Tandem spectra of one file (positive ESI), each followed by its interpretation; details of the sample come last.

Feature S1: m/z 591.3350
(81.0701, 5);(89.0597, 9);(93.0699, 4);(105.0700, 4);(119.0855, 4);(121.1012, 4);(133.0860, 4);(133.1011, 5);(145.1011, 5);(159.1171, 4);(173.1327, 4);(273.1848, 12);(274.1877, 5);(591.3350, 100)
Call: Ion C27H52NaO12+, likely [M+Na]+ of C27H52O12; structure open. Class: Carboxylic acids and derivatives. Another ion of the same compound would help confirm this. Retention 5.7 min.

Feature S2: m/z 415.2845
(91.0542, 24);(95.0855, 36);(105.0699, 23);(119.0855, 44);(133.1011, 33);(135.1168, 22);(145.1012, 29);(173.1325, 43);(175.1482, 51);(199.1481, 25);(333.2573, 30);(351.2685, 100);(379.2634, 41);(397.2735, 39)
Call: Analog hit: Gitoxigenin | CC12CCC(O)CC1CCC1C2CCC2(C)C(C3=CC(=O)OC3)C(O)CC12O | [M+H-H2O]+ | delta +42.0470 | +C3H6. Ion formula C26H39O4+. The scaffold is a hypothesis. Retention 5.9 min.

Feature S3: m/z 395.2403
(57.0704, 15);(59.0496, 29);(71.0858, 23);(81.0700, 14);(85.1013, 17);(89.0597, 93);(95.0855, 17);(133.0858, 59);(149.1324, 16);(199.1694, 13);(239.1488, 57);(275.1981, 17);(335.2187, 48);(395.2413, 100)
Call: Ion C20H36NaO6+, likely [M+Na]+ of C20H36O6; structure open. Retention 6.0 min.

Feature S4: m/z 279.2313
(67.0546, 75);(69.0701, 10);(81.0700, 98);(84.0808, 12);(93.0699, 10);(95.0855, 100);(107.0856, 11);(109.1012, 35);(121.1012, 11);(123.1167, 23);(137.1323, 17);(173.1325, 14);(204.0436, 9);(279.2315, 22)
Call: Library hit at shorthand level: FA 18:3 | C18H30O2 | [M+H]+. Retention 6.3 min.

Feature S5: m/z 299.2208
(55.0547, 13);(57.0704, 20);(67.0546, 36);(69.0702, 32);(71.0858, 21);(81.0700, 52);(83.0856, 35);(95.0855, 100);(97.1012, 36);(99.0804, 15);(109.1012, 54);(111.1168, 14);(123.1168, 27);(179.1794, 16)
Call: Ion C17H31O4+, likely [M+H]+ of C17H30O4; structure open. Retention 6.9 min.

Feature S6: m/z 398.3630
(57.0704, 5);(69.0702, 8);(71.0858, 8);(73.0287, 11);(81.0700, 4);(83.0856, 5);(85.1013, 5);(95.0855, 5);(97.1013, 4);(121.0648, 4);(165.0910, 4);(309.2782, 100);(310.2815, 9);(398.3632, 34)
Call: Fragment formulas: 309.2782 C20H37O2+, 73.0287 C3H5O2+, 71.0858 C5H11+, 69.0702 C5H9+. Ion formula C24H48NO3+; adduct and structure open. Class: Fatty Acyls. Retention 7.4 min.
Chance of each structure for C24H48NO3 [M]+: CCCCCCCCC=CCCCCCCCC(=O)OCC[N+](C)(C)CCO, p=0.46; not listed, p=0.54

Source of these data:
Source: Homo sapiens
Instrument: Q Exactive
Study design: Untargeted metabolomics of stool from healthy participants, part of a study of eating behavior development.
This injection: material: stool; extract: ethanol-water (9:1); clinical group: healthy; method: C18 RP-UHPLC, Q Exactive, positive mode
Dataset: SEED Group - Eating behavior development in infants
